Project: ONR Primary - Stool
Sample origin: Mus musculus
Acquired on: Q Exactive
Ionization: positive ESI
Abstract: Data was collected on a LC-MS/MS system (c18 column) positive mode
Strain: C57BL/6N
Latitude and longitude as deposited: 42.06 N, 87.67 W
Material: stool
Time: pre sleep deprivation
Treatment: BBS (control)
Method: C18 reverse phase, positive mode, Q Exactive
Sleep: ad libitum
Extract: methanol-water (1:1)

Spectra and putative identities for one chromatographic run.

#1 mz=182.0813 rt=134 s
(91.0542,7) <C7H7+>; (119.0491,21) <C8H7O+>; (122.0600,7); (123.0438,40) <C7H7O2+>; (135.0803,4); (136.0755,100) <C8H10NO+>; (140.0699,10); (147.0439,19) <C9H7O2+>; (164.0702,13); (165.0542,34) <C9H9O3+>; (182.0807,48) <precursor>
Result: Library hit: Tyrosine; C9H11NO3; [M+H]+; NC(Cc1ccc(O)cc1)C(=O)O.

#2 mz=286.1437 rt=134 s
(55.0546,9) <C4H7+>; (70.0653,20) <C4H8N+>; (72.0809,8) <C4H10N+>; (84.0443,4) <C4H6NO+>; (84.0807,9) <C5H10N+>; (86.0963,21) <C5H12N+>; (101.0597,19) <C5H9O2+>; (110.0710,5); (116.0705,5) <C5H10NO2+>; (120.0814,4) <C8H10N+>; (140.0704,5) <C7H10NO2+>; (146.0600,9) <C9H8NO+>; (186.0912,79) <C12H12NO+>; (188.0686,20); (189.0710,5); (225.1513,4); (226.8702,5); (286.1432,100) <precursor>
Result: Composition C17H20NO3+; not identified further. Confidence 1.00.

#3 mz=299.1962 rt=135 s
(70.0654,6) <C4H8N+>; (72.0808,11) <C4H10N+>; (84.0808,18) <C5H10N+>; (86.0965,5) <C5H12N+>; (112.0755,3) <C6H10NO+>; (112.0867,3); (138.0915,19) <C8H12NO+>; (149.1211,3); (177.0442,3); (183.1120,4) <C9H15N2O2+>; (194.1538,58) <C12H20NO+>; (240.1835,4); (253.1896,5) <C14H25N2O2+>; (281.1836,3); (299.1965,100) <precursor>
Result: Ion formula probably C15H27N2O4+. Confidence 0.89.

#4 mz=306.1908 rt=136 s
(62.0603,14) <C2H8NO+>; (70.0655,10) <C4H8N+>; (72.0446,9) <C3H6NO+>; (81.0701,5) <C6H9+>; (84.0809,15) <C5H10N+>; (86.0962,5) <C5H12N+>; (114.0549,4) <C5H8NO2+>; (132.0652,17) <C5H10NO3+>; (164.0703,4) <C9H10NO2+>; (210.1486,43) <C12H20NO2+>; (226.1794,4) <C13H24NO2+>; (228.1593,82) <C12H22NO3+>; (244.1902,5) <C13H26NO3+>; (246.1698,91) <C12H24NO4+>; (252.1587,34) <C14H22NO3+>; (270.1685,24) <C14H24NO4+>; (288.1801,10) <C14H26NO5+>; (306.1908,100) <precursor>
Result: C14H28NO6+; most likely C14H27NO6 as [M+H]+. No structure assigned. Confidence 0.99.

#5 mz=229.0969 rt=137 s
(70.0655,10) <C4H8N+>; (86.0963,12); (116.0706,7); (183.0915,100) <C12H11N2+>; (184.0949,5); (188.0702,5) <C11H10NO2+>; (229.0970,93) <precursor>
Result: Ion formula probably C13H13N2O2+. Confidence 0.76.
Possible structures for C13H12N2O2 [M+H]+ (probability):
- CC1=NC(C(=O)O)Cc2c1[nH]c1ccccc21 32%
- other 68%

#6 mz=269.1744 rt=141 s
(69.0701,13) <C5H9+>; (81.0700,30) <C6H9+>; (93.0698,30) <C7H9+>; (95.0854,32) <C7H11+>; (105.0698,19) <C8H9+>; (107.0854,32) <C8H11+>; (109.1011,27) <C8H13+>; (119.0853,15) <C9H11+>; (121.1011,15) <C9H13+>; (133.1010,33) <C10H13+>; (135.0803,43) <C9H11O+>; (145.1010,15) <C11H13+>; (147.1166,20) <C11H15+>; (149.0960,14) <C10H13O+>; (151.1116,36) <C10H15O+>; (163.1480,19) <C12H19+>; (173.1323,33) <C13H17+>; (175.1117,25) <C12H15O+>; (179.1064,45); (187.1479,24) <C14H19+>; (189.1272,12) <C13H17O+>; (191.1428,41) <C13H19O+>; (193.1220,34) <C12H17O2+>; (205.1587,23) <C14H21O+>; (215.1431,34) <C15H19O+>; (233.1534,68) <C15H21O2+>; (251.1637,33) <C15H23O3+>; (269.1741,100) <precursor>
Result: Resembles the [M+H-H2O]+ spectrum of Dihydroartemisinin (CC1CCC2C(C)C(O)OC3OC4(C)CCC1C32OO4, m/z 267.1591); the precursor differs by +H2. (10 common, 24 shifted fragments) That gives C15H25O4+. The link is tentative.

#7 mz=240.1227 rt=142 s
(84.0808,3) <C5H10N+>; (126.0549,24) <C6H8NO2+>; (138.0548,3) <C7H8NO2+>; (152.0704,3) <C8H10NO2+>; (194.1174,54) <C11H16NO2+>; (240.1226,100) <precursor>
Result: C12H18NO4+; most likely C12H17NO4 as [M+H]+. No structure assigned. Confidence 0.98.

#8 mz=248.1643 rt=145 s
(55.0546,8) <C4H7+>; (83.0492,4) <C5H7O+>; (101.0596,11) <C5H9O2+>; (130.0652,3) <C9H8N+>; (147.0916,4); (148.1119,42) <C10H14N+>; (248.1645,100) <precursor>
Result: Composition C15H22NO2+; not identified further. Confidence 1.00.

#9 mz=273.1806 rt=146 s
(70.0654,2) <C4H8N+>; (71.0606,1) <C3H7N2+>; (81.0335,1) <C5H5O+>; (81.0445,1) <C4H5N2+>; (84.0807,3) <C5H10N+>; (93.0698,1) <C7H9+>; (114.0545,1) <C5H8NO2+>; (147.1169,1) <C11H15+>; (150.1275,1) <C10H16N+>; (157.1003,1) <C12H13+>; (166.1224,2) <C10H16NO+>; (182.1536,4) <C11H20NO+>; (184.1333,1) <C10H18NO2+>; (191.1543,1) <C12H19N2+>; (192.1379,1) <C12H18NO+>; (193.1217,3) <C12H17O2+>; (194.1175,3) <C11H16NO2+>; (202.0609,2); (209.1067,1); (210.1483,6) <C12H20NO2+>; (211.1297,4); (219.1490,12) <C13H19N2O+>; (237.1597,7) <C13H21N2O2+>; (246.0506,2); (255.1127,3); (255.1701,20) <C13H23N2O3+>; (273.1804,100) <precursor>
Result: C13H25N2O4+; most likely C13H24N2O4 as [M+H]+. No structure assigned. Confidence 0.87.

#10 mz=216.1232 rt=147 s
(70.0653,12) <C4H8N+>; (76.0395,27) <C2H6NO2+>; (81.0700,43) <C6H9+>; (95.0854,22) <C7H11+>; (99.0804,100) <C6H11O+>; (123.0800,8) <C8H11O+>; (141.0912,9) <C8H13O2+>; (152.1066,5) <C9H14NO+>; (170.1176,7) <C9H16NO2+>; (198.1124,7) <C10H16NO3+>; (216.1226,17) <precursor>
Result: C10H18NO4+; most likely C10H17NO4 as [M+H]+. No structure assigned. Confidence 0.95.
Possible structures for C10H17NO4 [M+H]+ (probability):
- CC1CCCC(CC(=O)NCC(=O)O)O1 (in silico) 15%
- other 85%

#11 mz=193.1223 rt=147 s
(58.0655,15); (81.0336,8) <C5H5O+>; (91.0542,14) <C7H7+>; (95.0490,7) <C6H7O+>; (105.0699,12) <C8H9+>; (107.0492,6) <C7H7O+>; (119.0853,6) <C9H11+>; (131.0854,11) <C10H11+>; (133.1010,100) <C10H13+>; (135.0438,39) <C8H7O2+>; (146.0595,14); (147.1166,17) <C11H15+>; (175.1114,16) <C12H15O+>; (193.1212,25) <precursor>
Result: Composition C12H17O2+; not identified further. Confidence 1.00.

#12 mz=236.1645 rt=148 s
(55.0547,12) <C4H7+>; (83.0492,6) <C5H7O+>; (101.0597,20) <C5H9O2+>; (136.1119,61) <C9H14N+>; (236.1642,100) <precursor>
Result: Composition C14H22NO2+; not identified further. Confidence 1.00.

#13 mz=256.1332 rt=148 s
(55.0548,17) <C4H7+>; (69.0702,4) <C5H9+>; (70.0654,7) <C4H8N+>; (83.0491,5) <C5H7O+>; (84.0810,15) <C5H10N+>; (86.0966,4) <C5H12N+>; (93.0445,4); (98.0599,5) <C5H8NO+>; (101.0595,27) <C5H9O2+>; (112.0761,4) <C6H10NO+>; (132.9718,3); (140.0701,5) <C7H10NO2+>; (156.0805,71) <C11H10N+>; (210.1131,4); (238.1081,5); (256.1333,100) <precursor>
Result: C16H18NO2+; most likely C16H18NO2 as [M]+. No structure assigned. Confidence 0.92.
Possible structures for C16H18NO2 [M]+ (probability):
- O=C(O)CCCC[n+]1ccc(-c2ccccc2)cc1 (in silico) 18%
- O=C(O)CCCC[n+]1cccc(-c2ccccc2)c1 (in silico) 3%
- other 79%

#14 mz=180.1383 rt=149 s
(55.0547,6) <C4H7+>; (56.9653,22); (91.0541,5) <C7H7+>; (93.0700,16) <C7H9+>; (96.0808,18) <C6H10N+>; (97.9915,8); (105.0698,5) <C8H9+>; (107.0858,6) <C8H11+>; (116.0019,4); (117.0699,6) <C9H9+>; (119.0853,4) <C9H11+>; (120.0805,5) <C8H10N+>; (121.0649,37) <C8H9O+>; (121.1010,6) <C9H13+>; (124.0756,100) <C7H10NO+>; (135.0802,29) <C9H11O+>; (137.0603,14); (137.1077,7); (138.0916,4) <C8H12NO+>; (140.0677,4); (163.0754,6); (180.1375,70) <precursor>
Result: Composition C11H18NO+; not identified further. Confidence 0.96.

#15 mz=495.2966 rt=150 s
(56.0499,5) <C3H6N+>; (58.0655,4) <C3H8N+>; (70.0653,3) <C4H8N+>; (72.0810,4) <C4H10N+>; (84.0808,19) <C5H10N+>; (98.0964,9) <C6H12N+>; (100.0756,25) <C5H10NO+>; (110.0964,3) <C7H12N+>; (112.1120,30) <C7H14N+>; (113.0708,5) <C5H9N2O+>; (129.1384,8) <C7H17N2+>; (155.1177,22) <C8H15N2O+>; (169.1334,2) <C9H17N2O+>; (171.1490,3) <C9H19N2O+>; (213.0908,6) <C14H13O2+>; (225.0908,13) <C15H13O2+>; (229.2023,3) <C11H25N4O+>; (253.0856,7) <C16H13O3+>; (271.0962,9) <C16H15O4+>; (324.1593,3) <C20H22NO3+>; (350.1749,5) <C22H24NO3+>; (368.1837,3); (421.2115,8) <C25H29N2O4+>; (452.2542,10) <C26H34N3O4+>; (466.2697,24) <C27H36N3O4+>; (467.2716,3); (478.2689,9) <C28H36N3O4+>; (495.2961,100) <precursor>
Result: C28H39N4O4+; most likely C28H38N4O4 as [M+H]+. No structure assigned. Confidence 0.99.
Possible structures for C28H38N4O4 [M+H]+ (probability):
- O=C1CC2NCCCNCCCCN(CCCN1)C(=O)CCc1ccc(O)c(c1)Oc1ccc2cc1 (in silico) 18%
- other 82%

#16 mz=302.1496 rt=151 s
(70.0654,21); (114.0548,21); (116.0705,18); (130.0651,13); (132.0807,23) <C9H10N+>; (144.0807,15) <C10H10N+>; (159.0916,100) <C10H11N2+>; (160.0952,5); (170.0599,27) <C11H8NO+>; (171.0763,6); (172.0755,6); (257.1279,6) <C15H17N2O2+>; (285.1227,41) <C16H17N2O3+>; (302.1499,5) <precursor>
Result: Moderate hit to trp-pro, NC(Cc1c[nH]c2ccccc12)C(=O)N1CCCC1C(=O)O; C16H19N3O3 as [M+H]+. The formula is firmer than the structure.

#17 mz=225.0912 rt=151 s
(67.0547,7) <C5H7+>; (69.0701,4); (70.0656,4); (76.0394,7); (79.0538,4) <C6H7+>; (81.0704,6); (84.0806,8); (89.9853,3); (91.0542,7) <C7H7+>; (93.0700,4) <C7H9+>; (103.0542,8) <C8H7+>; (104.0617,6) <C8H8+•>; (107.0487,4) <C7H7O+>; (109.1012,43); (121.0646,4) <C8H9O+>; (123.1170,15); (131.0487,29) <C9H7O+>; (133.0999,6); (151.1116,5); (158.0816,4); (170.0808,4); (178.0773,6) <C14H10+•>; (179.0854,21) <C14H11+>; (180.1387,4); (182.0729,7) <C13H10O+•>; (197.0956,6) <C14H13O+>; (207.0813,7); (225.0910,100) <precursor>
Result: The ion is best explained as C15H13O2+.

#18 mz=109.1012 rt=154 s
(55.0547,8) <C4H7+>; (67.0545,100) <C5H7+>; (79.0543,9) <C6H7+>; (81.0336,5); (81.0700,34) <C6H9+>; (107.0855,4); (109.1011,93) <precursor>
Result: Composition C8H13+; not identified further. Confidence 1.00.

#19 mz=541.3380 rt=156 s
(84.0807,10) <C5H10N+>; (98.0963,7) <C6H12N+>; (112.1120,34) <C7H14N+>; (129.1384,28) <C7H17N2+>; (151.0755,8) <C9H11O2+>; (191.0701,100) <C11H11O3+>; (248.1281,20) <C14H18NO3+>; (319.2016,6) <C18H27N2O3+>; (362.2443,9) <C20H32N3O3+>; (377.2544,17) <C20H33N4O3+>; (541.3391,47) <precursor>
Result: C30H45N4O5+; most likely C30H44N4O5 as [M+H]+. No structure assigned. Confidence 0.90.

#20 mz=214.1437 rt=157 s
(62.0604,7) <C2H8NO+>; (70.0653,30) <C4H8N+>; (72.0809,9) <C4H10N+>; (86.0963,14) <C5H12N+>; (124.1117,7) <C8H14N+>; (196.1329,94) <C11H18NO2+>; (214.1436,100) <precursor>
Result: Composition C11H20NO3+; not identified further. Confidence 0.99.

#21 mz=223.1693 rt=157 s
(67.0545,12) <C5H7+>; (69.0701,5) <C5H9+>; (81.0699,38) <C6H9+>; (83.0856,4) <C6H11+>; (93.0697,10) <C7H9+>; (95.0854,100) <C7H11+>; (107.0853,40) <C8H11+>; (109.1011,35) <C8H13+>; (121.1011,16) <C9H13+>; (123.1166,23) <C9H15+>; (145.1008,4) <C11H13+>; (161.1323,5) <C12H17+>; (163.1479,33) <C12H19+>; (177.1637,6) <C13H21+>; (187.1479,7) <C14H19+>; (205.1586,14) <C14H21O+>; (223.1687,28) <precursor>
Result: Composition C14H23O2+; not identified further. Confidence 1.00.

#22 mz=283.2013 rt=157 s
(82.0652,80) <C5H8N+>; (84.0808,100) <C5H10N+>; (98.0601,10) <C5H8NO+>; (130.0862,23) <C6H12NO2+>; (154.1226,10) <C9H16NO+>; (156.1380,7) <C9H18NO+>; (202.1588,8) <C14H20N+>; (219.1854,30) <C14H23N2+>; (237.1958,49) <C14H25N2O+>; (283.2005,43) <precursor>
Result: Composition C15H27N2O3+; not identified further. Confidence 0.96.
